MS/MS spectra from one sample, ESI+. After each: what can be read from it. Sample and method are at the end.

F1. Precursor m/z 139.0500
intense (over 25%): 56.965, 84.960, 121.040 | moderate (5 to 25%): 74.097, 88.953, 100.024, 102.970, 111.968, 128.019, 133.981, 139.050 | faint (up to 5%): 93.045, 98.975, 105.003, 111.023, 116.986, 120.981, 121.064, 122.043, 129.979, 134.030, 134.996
Likely formula C6H6N2O2 ([M+H]+, ion C6H7N2O2+). RT = 22 s.
Structure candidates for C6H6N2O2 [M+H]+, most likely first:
- Urocanic acid, O=C(O)C=Cc1cnc[nH]1, p=28%
- 2-methanimidoyl-1H-pyrrole-3-carboxylic acid, N=Cc1[nH]ccc1C(=O)O, p=5%
- 2-aminonicotinic acid, Nc1ncccc1C(=O)O, p=5%
- none of these, p=62%
Fragment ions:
- 93.045 C5H5N2+
- 121.040 C6H5N2O+
- 139.050 C6H7N2O2+ (precursor)

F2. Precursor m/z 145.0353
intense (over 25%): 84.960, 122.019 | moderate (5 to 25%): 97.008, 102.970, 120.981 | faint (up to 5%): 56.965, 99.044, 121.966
Not annotated. RT = 82 s

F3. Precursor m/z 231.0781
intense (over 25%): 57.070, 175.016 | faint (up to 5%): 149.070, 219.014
Likely formula C10H15O4P ([M+H]+, ion C10H16O4P+). RT = 189 s.
Structure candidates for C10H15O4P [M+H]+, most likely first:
- (4-tert-butylphenyl) dihydrogen phosphate, CC(C)(C)c1ccc(OP(=O)(O)O)cc1, p=10%
- none of these, p=90%
Fragment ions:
- 57.070 C4H9+
- 175.016 C6H8O4P+

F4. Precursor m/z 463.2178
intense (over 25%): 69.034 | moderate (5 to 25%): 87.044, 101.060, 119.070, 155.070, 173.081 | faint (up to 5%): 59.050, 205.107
Ion formula C21H35O11+; adduct and structure open. Class: Carboxylic acids and derivatives. RT = 204 s.
Fragment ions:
- 69.034 C4H5O+
- 87.044 C4H7O2+
- 101.060 C5H9O2+
- 119.070 C5H11O3+
- 155.070 C8H11O3+
- 173.081 C8H13O4+
- 205.107 C9H17O5+

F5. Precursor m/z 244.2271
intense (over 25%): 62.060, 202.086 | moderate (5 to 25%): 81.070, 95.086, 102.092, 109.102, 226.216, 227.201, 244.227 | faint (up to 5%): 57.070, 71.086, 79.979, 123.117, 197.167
N-acylethanolamine; NAE 12:0; C14H29NO2; [M+H]+. RT = 238 s.
Fragment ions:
- 57.070 C4H9+
- 62.060 C2H8NO+
- 71.086 C5H11+
- 81.070 C6H9+
- 95.086 C7H11+
- 102.092 C5H12NO+
- 109.102 C8H13+
- 226.216 C14H28NO+
- 227.201 C14H27O2+
- 244.227 C14H30NO2+ (precursor)

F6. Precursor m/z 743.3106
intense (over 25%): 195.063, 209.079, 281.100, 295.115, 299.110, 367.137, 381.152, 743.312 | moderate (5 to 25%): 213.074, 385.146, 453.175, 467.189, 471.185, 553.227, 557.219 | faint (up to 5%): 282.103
Likely formula C33H52O17 ([M+Na]+, ion C33H52NaO17+). Class: Carboxylic acids and derivatives. RT = 245 s.
Structure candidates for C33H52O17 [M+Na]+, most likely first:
- COC(=O)CC(C)OC(=O)CC(C)OC(=O)CC(C)OC(=O)CC(C)OC(=O)CC(C)OC(=O)CC(C)OC(=O)CC(C)OC(=O)CC(C)O (in silico), p=16%
- none of these, p=84%
Fragment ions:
- 195.063 C8H12NaO4+
- 209.079 C9H14NaO4+
- 213.074 C8H14NaO5+
- 281.100 C12H18NaO6+
- 295.115 C13H20NaO6+
- 299.110 C12H20NaO7+
- 381.152 C17H26NaO8+
- 557.219 C24H38NaO13+
- 743.312 C33H52NaO17+ (precursor)

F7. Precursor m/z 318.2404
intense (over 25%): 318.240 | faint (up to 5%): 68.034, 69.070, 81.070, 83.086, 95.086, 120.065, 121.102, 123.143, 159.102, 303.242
Ion formula C18H33NNaO2+; adduct and structure open. Another ion of the same compound would help confirm this. RT = 258 s.
Fragment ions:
- 69.070 C5H9+
- 81.070 C6H9+
- 83.086 C6H11+
- 95.086 C7H11+
- 121.102 C9H13+
- 318.240 C18H33NNaO2+ (precursor)

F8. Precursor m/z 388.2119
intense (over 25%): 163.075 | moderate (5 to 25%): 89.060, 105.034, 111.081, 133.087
Ion formula C22H30NO5+; adduct and structure open. RT = 272 s.
Fragment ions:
- 105.034 C7H5O+
- 111.081 C7H11O+
- 163.075 C10H11O2+

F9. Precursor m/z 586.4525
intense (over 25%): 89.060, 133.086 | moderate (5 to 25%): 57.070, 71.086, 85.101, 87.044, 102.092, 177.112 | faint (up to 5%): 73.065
Ion formula C29H64NO10+; adduct and structure open. Class: Organooxygen compounds. RT = 277 s.
Fragment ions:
- 57.070 C4H9+
- 71.086 C5H11+
- 73.065 C4H9O+
- 85.101 C6H13+
- 87.044 C4H7O2+
- 89.060 C4H9O2+
- 133.086 C6H13O3+
- 177.112 C8H17O4+

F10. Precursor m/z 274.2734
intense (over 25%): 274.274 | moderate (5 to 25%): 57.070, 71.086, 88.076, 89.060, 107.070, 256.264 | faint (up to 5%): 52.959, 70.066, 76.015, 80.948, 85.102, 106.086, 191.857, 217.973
Ion formula C16H36NO2+; adduct and structure open. Class: Fatty Acyls. RT = 297 s.
Fragment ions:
- 57.070 C4H9+
- 71.086 C5H11+
- 85.102 C6H13+
- 256.264 C16H34NO+
- 274.274 C16H36NO2+ (precursor)

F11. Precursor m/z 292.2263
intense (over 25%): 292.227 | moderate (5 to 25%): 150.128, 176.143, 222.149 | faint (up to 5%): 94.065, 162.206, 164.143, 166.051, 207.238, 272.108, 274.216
Ion formula C18H30NO2+; adduct and structure open. RT = 342 s.
Fragment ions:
- 94.065 C6H8N+
- 150.128 C10H16N+
- 164.143 C11H18N+
- 176.143 C12H18N+
- 222.149 C13H20NO2+
- 274.216 C18H28NO+
- 292.227 C18H30NO2+ (precursor)

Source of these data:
Source given for the study: environmental samples
Instrument: Q Exactive
Preparation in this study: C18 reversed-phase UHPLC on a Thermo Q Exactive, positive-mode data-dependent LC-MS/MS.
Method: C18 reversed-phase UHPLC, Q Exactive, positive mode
Title: EMP 500 Metabolomics
MassIVE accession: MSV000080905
